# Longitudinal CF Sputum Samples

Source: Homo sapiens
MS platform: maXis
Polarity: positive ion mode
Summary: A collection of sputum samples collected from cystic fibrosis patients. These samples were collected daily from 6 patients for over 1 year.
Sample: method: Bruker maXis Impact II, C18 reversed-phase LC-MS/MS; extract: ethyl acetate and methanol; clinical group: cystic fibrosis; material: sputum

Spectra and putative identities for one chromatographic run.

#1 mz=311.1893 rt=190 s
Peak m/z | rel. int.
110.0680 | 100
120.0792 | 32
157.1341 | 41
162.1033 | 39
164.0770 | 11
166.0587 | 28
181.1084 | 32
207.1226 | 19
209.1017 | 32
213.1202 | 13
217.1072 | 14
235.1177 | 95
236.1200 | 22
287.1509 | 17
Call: Unassigned.

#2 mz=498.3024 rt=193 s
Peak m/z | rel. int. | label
86.0949 | 11 | C5H12N+
112.0867 | 12 | C5H10N3+
129.0647 | 9 | C5H9N2O2+
136.0764 | 13 | 
209.0879 | 11 | 
226.1208 | 8 | C15H16NO+
240.1431 | 21 | 
251.1109 | 22 | C9H13N7O2+•
268.1389 | 40 | C11H18N5O3+
286.1516 | 21 | 
364.1999 | 12 | 
399.2320 | 41 | C17H31N6O5+ (loss of C5H9NO)
400.2346 | 8 | 
498.3020 | 100 | C22H40N7O6+ precursor
Call: C22H40N7O6+; most likely C22H39N7O6 as [M+H]+. No structure assigned. Estimated probability 0.95.
Structure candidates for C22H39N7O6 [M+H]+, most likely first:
CC(C)CC(NC(=O)C(CCCNC(=N)N)NC(=O)C1CCC(=O)N1)C(=O)NC(C(=O)O)C(C)C (in silico) 12%
CCC(C)C(NC(=O)C(CCCNC(=N)N)NC(=O)C1CCC(=O)N1)C(=O)NC(C(=O)O)C(C)C (in silico) 5%
none of these 83%

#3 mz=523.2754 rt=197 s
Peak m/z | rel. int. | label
86.0947 | 32 | 
120.0781 | 46 | 
129.1008 | 34 | C6H13N2O+
136.0742 | 100 | C8H10NO+
143.1169 | 42 | C7H15N2O+
157.1310 | 26 | 
171.1100 | 27 | 
185.1642 | 64 | C10H21N2O+
203.1046 | 60 | C13H15O2+
213.1582 | 26 | C11H21N2O2+
229.1514 | 25 | 
243.1310 | 38 | 
247.1041 | 28 | 
293.1125 | 53 | 
Call: C25H39N4O8+; most likely C25H38N4O8 as [M+H]+. No structure assigned. Class: Polypeptides. Estimated probability 0.90.

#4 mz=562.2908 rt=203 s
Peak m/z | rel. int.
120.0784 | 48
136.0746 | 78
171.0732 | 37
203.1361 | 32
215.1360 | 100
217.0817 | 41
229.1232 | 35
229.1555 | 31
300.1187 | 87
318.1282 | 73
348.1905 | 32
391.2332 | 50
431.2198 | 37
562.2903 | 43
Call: No annotation.

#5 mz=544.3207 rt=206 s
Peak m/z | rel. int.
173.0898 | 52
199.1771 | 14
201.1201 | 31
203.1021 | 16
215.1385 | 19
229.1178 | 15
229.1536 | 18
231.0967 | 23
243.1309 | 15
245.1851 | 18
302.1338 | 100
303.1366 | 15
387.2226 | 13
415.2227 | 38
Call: Unassigned.

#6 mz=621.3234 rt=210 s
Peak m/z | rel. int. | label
84.0779 | 14 | 
120.0789 | 44 | C8H10N+
129.1006 | 21 | C6H13N2O+
232.1274 | 25 | C9H18N3O4+
233.1639 | 100 | C14H21N2O+
234.1700 | 23 | 
243.1355 | 14 | C16H19O2+
245.0734 | 14 | C7H11N5O5+•
261.1572 | 62 | C15H21N2O2+
280.1295 | 25 | 
298.1375 | 14 | C13H20N3O5+
343.1636 | 17 | C19H23N2O4+
390.2007 | 29 | 
505.2273 | 24 | 
Call: C29H45N6O9+; most likely C29H44N6O9 as [M+H]+. No structure assigned. Class: Carboxylic acids and derivatives. Estimated probability 0.97.
Structure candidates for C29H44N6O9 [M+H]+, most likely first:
CCC(C)C(NC(=O)C(N)Cc1ccccc1)C(=O)NC(CCC(=O)O)C(=O)NC(CC(N)=O)C(=O)NC(C(=O)O)C(C)C (in silico) 6%
CC(C)CC(NC(=O)C(N)Cc1ccccc1)C(=O)NC(CCC(=O)O)C(=O)NC(CC(N)=O)C(=O)NC(C(=O)O)C(C)C (in silico) 5%
none of these 89%

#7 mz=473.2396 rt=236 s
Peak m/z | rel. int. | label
120.0801 | 23 | C8H10N+
121.0797 | 4 | 
169.1292 | 4 | 
183.1116 | 5 | C9H15N2O2+
187.0858 | 5 | C11H11N2O+
200.1393 | 7 | 
201.1224 | 15 | C9H17N2O3+
215.1379 | 100 | C10H19N2O3+
216.1396 | 12 | 
229.1555 | 6 | 
231.1099 | 21 | 
232.1217 | 4 | 
259.1078 | 8 | 
Call: Composition C24H33N4O6+; not identified further. Estimated probability 0.93.

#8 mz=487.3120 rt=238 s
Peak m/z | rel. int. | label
84.0423 | 5 | 
86.0950 | 27 | C5H12N+
102.0560 | 8 | 
120.0803 | 9 | C8H10N+
132.1015 | 6 | C6H14NO2+
155.0808 | 4 | C7H11N2O2+
197.1279 | 36 | C10H17N2O2+
198.1380 | 4 | 
199.1806 | 8 | 
215.1382 | 100 | C10H19N2O3+
216.1426 | 5 | 
225.1242 | 6 | 
243.1321 | 24 | C11H19N2O4+
245.1843 | 9 | C12H25N2O3+
Call: C23H43N4O7+; most likely C23H42N4O7 as [M+H]+. No structure assigned. Estimated probability 0.95.

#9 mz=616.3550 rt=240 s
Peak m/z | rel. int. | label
86.0950 | 8 | C5H12N+
120.0793 | 7 | C8H10N+
197.1285 | 17 | 
215.1379 | 100 | C10H19N2O3+
216.1426 | 11 | 
225.1239 | 9 | 
243.1327 | 99 | C11H19N2O4+
244.1350 | 18 | 
261.1444 | 10 | C14H19N3O2+•
338.2054 | 9 | C17H28N3O4+
356.2168 | 12 | C19H32O6+•
374.2259 | 4 | C17H32N3O6+
485.2584 | 5 | 
Call: C28H50N5O10+; most likely C28H49N5O10 as [M+H]+. No structure assigned. Estimated probability 0.97.

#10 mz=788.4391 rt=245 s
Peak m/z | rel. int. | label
173.0905 | 21 | C7H13N2O3+
243.1323 | 27 | C11H19N2O4+
302.1331 | 100 | 
303.1353 | 13 | 
356.2126 | 14 | 
387.2227 | 17 | 
415.2179 | 68 | 
416.2203 | 14 | 
528.3021 | 45 | 
529.3027 | 13 | 
544.2614 | 12 | 
657.3387 | 26 | C29H49N6O11+
658.3462 | 15 | C29H50N6O11+•
788.4384 | 26 | C35H62N7O13+ precursor
Call: C35H62N7O13+; most likely C35H61N7O13 as [M+H]+. No structure assigned. Class: Carboxylic acids and derivatives. Estimated probability 0.93.

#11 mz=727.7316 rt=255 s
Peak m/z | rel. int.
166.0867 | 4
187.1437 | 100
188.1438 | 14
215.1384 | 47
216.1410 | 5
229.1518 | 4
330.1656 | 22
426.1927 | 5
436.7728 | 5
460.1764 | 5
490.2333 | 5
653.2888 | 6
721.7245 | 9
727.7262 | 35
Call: Unknown.

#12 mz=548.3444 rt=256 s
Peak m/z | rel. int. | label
86.0966 | 13 | C5H12N+
120.0777 | 18 | 
143.1155 | 30 | 
159.0891 | 8 | 
166.0846 | 20 | C9H12NO2+
171.1130 | 26 | 
185.1635 | 100 | C10H21N2O+
203.1394 | 8 | 
213.1600 | 62 | 
229.1543 | 17 | 
270.1824 | 82 | C18H24NO+
271.1843 | 10 | 
279.1692 | 8 | C15H23N2O3+
355.2681 | 11 | C18H35N4O3+
Call: C28H46N5O6+; most likely C28H45N5O6 as [M+H]+. No structure assigned. Class: Polypeptides. Estimated probability 0.96.

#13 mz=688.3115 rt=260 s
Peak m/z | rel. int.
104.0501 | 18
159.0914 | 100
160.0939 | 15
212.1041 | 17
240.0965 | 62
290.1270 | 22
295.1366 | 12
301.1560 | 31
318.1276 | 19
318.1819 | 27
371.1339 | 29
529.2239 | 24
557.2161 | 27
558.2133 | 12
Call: No confident match or formula.

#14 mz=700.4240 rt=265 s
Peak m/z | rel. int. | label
86.0941 | 14 | 
106.0632 | 11 | 
197.1261 | 12 | C10H17N2O2+
201.1225 | 44 | C9H17N2O3+
214.1540 | 13 | C10H20N3O2+
229.1174 | 100 | 
231.1671 | 11 | 
242.1482 | 75 | C11H20N3O3+
341.2207 | 15 | C21H29N2O2+
342.2015 | 68 | C17H24N7O+
357.1783 | 12 | 
359.2279 | 46 | 
470.2607 | 50 | 
583.3438 | 21 | 
Call: Composition C32H58N7O10+; not identified further. Class: Carboxylic acids and derivatives. Estimated probability 0.91.

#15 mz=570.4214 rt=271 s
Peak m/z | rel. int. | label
86.0945 | 7 | 
120.0807 | 4 | C8H10N+
185.1638 | 28 | C10H21N2O+
199.1793 | 62 | C11H23N2O+
200.1828 | 6 | 
213.1586 | 34 | C11H21N2O2+
227.1737 | 100 | C12H23N2O2+
228.1796 | 14 | 
231.1681 | 17 | C11H23N2O3+
326.2443 | 6 | 
340.2575 | 40 | C18H34N3O3+
341.2612 | 7 | 
439.3267 | 5 | 
Call: C29H56N5O6+; most likely C29H55N5O6 as [M+H]+. No structure assigned. Estimated probability 0.97.

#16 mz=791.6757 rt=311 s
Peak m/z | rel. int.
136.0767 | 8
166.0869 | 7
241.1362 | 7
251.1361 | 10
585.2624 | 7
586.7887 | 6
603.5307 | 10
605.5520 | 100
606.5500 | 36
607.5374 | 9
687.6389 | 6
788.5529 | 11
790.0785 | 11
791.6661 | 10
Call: Not annotated.

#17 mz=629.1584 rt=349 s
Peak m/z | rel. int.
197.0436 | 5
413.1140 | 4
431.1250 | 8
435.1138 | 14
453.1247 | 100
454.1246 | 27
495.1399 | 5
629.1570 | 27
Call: No annotation.

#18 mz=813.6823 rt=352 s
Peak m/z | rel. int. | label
138.0521 | 9 | 
184.0714 | 100 | 
204.0856 | 18 | 
207.9949 | 38 | 
217.1345 | 7 | 
264.2588 | 7 | 
302.1234 | 7 | 
314.2097 | 7 | C20H28NO2+
341.3020 | 8 | C21H41O3+
603.5449 | 8 | 
605.5490 | 11 | 
627.5191 | 15 | C36H72N2O4P+
629.5539 | 31 | 
630.5587 | 8 | 
Call: Fragments are those of a sphingomyelin. Mass fits SM 42:2;O2, C47H93N2O6P, as [M+H]+. Only the total of carbons and double bonds is known.

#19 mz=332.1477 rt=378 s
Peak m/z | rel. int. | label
77.0363 | 5 | 
105.0325 | 74 | C7H5O+ benzoyl
106.0345 | 11 | 
137.0950 | 4 | C9H13O+
149.0588 | 100 | C9H9O2+ (piece *CCOC(=O)c1ccccc1)
150.0640 | 11 | 
295.3626 | 4 | 
Call: C18H18O5, seen as [M+NH4]+; assigned to Diethylene glycol dibenzoate, O=C(OCCOCCOC(=O)c1ccccc1)c1ccccc1. Class: Benzene and substituted derivatives. Estimated probability 0.94.
Structure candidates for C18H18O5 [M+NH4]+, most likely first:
Diethylene glycol dibenzoate, O=C(OCCOCCOC(=O)c1ccccc1)c1ccccc1 94%
none of these 6%

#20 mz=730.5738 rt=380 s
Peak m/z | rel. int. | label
137.0005 | 10 | 
137.1284 | 11 | 
184.0711 | 100 | 
185.0769 | 16 | 
255.1487 | 10 | 
294.3125 | 10 | C20H40N+
307.2984 | 11 | C21H39O+
308.2919 | 16 | C20H38NO+
337.2689 | 14 | 
339.2880 | 74 | C21H39O3+
340.2906 | 17 | 
363.2913 | 12 | 
374.1326 | 10 | 
391.2365 | 12 | C23H36O3P+
Call: Composition C41H81NO7P+; not identified further. Class: Glycerophospholipids. Estimated probability 0.93.

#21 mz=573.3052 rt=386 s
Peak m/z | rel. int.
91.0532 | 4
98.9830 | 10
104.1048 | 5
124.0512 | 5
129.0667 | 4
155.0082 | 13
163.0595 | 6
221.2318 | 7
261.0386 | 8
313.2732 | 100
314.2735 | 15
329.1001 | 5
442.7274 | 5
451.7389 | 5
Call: No annotation.

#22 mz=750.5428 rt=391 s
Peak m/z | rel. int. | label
120.0835 | 10 | 
184.0723 | 100 | 
185.0760 | 16 | 
203.1786 | 12 | C15H23+
279.2759 | 10 | 
339.2913 | 10 | 
361.2739 | 84 | C26H35N+•
362.2737 | 15 | 
363.2878 | 15 | C23H39O3+
387.2902 | 35 | C28H37N+•
390.2740 | 20 | C20H41NO4P+
605.5518 | 14 | 
606.5573 | 38 | C42H72NO+
607.5540 | 27 | 
Call: Composition C43H77NO7P+; not identified further. Class: Glycerophospholipids. Estimated probability 0.98.

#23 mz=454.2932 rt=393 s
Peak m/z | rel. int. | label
95.0824 | 17 | 
95.1093 | 11 | 
107.0836 | 9 | 
109.0985 | 10 | 
111.1139 | 9 | 
131.1062 | 13 | C7H15O2+
140.0634 | 8 | 
194.9532 | 9 | 
239.2361 | 20 | C16H31O+
257.2523 | 13 | 
313.2702 | 100 | C19H37O3+
314.2814 | 12 | 
319.1992 | 8 | 
415.1885 | 8 | 
Call: Level 3: LPE 16:0 | C21H44NO7P | [M+H]+.

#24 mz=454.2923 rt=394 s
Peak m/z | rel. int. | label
95.0843 | 12 | C7H11+
109.1004 | 6 | C8H13+
257.2447 | 14 | C16H33O2+
282.2781 | 14 | 
311.2508 | 4 | 
313.2729 | 100 | 
314.2769 | 20 | 
Call: LPE 16:0, C21H44NO7P, [M+H]+; lysophosphatidylethanolamine by its class-specific fragments. Branching and the place of the chain on the backbone are not determined.

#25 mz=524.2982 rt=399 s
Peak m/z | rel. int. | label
95.0865 | 4 | 
107.0848 | 7 | C8H11+
109.1008 | 7 | C8H13+
121.1002 | 10 | C9H13+
135.1170 | 9 | 
136.1185 | 4 | 
173.0210 | 6 | 
184.0717 | 7 | 
247.2440 | 4 | 
265.2572 | 6 | 
339.2870 | 100 | C21H39O3+
340.2916 | 23 | 
352.2865 | 12 | 
Call: Composition C24H47NO9P+; not identified further. Class: Glycerophospholipids. Estimated probability 0.97.

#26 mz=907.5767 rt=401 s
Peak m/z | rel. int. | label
313.2726 | 43 | C19H37O3+
314.2752 | 10 | 
393.2441 | 4 | 
436.2811 | 28 | C28H38NO3+
437.2866 | 5 | 
454.2912 | 100 | C28H40NO4+
455.2940 | 26 | 
Call: Composition C42H89N2O14P2+; not identified further. Class: Glycerophospholipids. Estimated probability 1.00.

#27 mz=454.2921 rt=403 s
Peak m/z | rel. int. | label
103.0527 | 8 | C8H7+
131.0479 | 25 | C9H7O+
197.0399 | 32 | 
212.0688 | 10 | 
229.0956 | 13 | 
230.0807 | 10 | 
255.1111 | 9 | 
282.2792 | 28 | 
313.2726 | 100 | 
314.2753 | 25 | 
413.1130 | 7 | 
431.1240 | 20 | 
435.1144 | 35 | 
436.1199 | 9 | 
Call: Level 3: LPE 16:0 | C21H44NO7P | [M+H]+.

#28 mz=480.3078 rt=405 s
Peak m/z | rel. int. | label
95.0838 | 5 | 
97.0997 | 5 | C7H13+
109.0999 | 5 | C8H13+
121.0989 | 7 | 
135.1149 | 9 | C10H15+
149.1310 | 5 | C11H17+
265.2521 | 4 | 
308.2944 | 11 | 
339.2883 | 100 | 
340.2910 | 19 | 
Call: Level 3: LPE 18:1 | C23H46NO7P | [M+H]+. The chain is known only by its carbons and double bonds.

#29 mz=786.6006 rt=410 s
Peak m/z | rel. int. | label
184.0732 | 100 | 
185.0760 | 7 | 
265.2512 | 5 | C18H33O+
603.5304 | 17 | C39H71O4+
605.5498 | 47 | C42H71NO+•
606.5544 | 5 | 
786.6029 | 7 | C44H85NO8P+ precursor
Call: Level 3: PC 36:2 | C44H84NO8P | [M+H]+.

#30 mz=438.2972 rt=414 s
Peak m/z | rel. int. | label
155.0089 | 6 | C3H8O5P+
266.2830 | 100 | C18H36N+
267.2858 | 18 | 
284.2936 | 21 | C18H38NO+
Call: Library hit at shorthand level: LPE O-16:1 | C21H44NO6P | [M+H]+. The chain is known only by its carbons and double bonds. Compound class: ether lysophosphatidylethanolamine.

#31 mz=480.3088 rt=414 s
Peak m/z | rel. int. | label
86.0940 | 8 | 
104.1051 | 52 | 
124.9985 | 31 | C2H6O4P+
166.0578 | 4 | 
181.0251 | 25 | C5H10O5P+
184.0717 | 100 | 
185.0718 | 4 | 
240.0985 | 27 | C8H19NO5P+
308.2957 | 7 | 
339.2873 | 40 | C21H39O3+
340.2951 | 5 | 
Call: Composition C23H47NO7P+; not identified further. Class: Glycerophospholipids. Estimated probability 1.00.

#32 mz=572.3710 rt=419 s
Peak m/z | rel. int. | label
104.1053 | 17 | C5H14NO+
125.0006 | 4 | 
184.0720 | 100 | 
185.0759 | 11 | 
365.3019 | 5 | C23H41O3+
572.3703 | 19 | C30H55NO7P+ precursor
Call: Lipid: LPC 22:4 (C30H54NO7P, [M+H]+). Double-bond position and branching are not determined.

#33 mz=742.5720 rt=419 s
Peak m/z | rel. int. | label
124.9986 | 5 | C2H6O4P+
184.0730 | 100 | 
185.0769 | 8 | 
265.2544 | 8 | 
601.5169 | 6 | 
603.5363 | 28 | 
604.5436 | 6 | 
605.5502 | 28 | 
Call: ether phosphatidylcholine; PC O-34:3; C42H80NO7P; [M+H]+. Sum composition; the individual chains are not resolved.
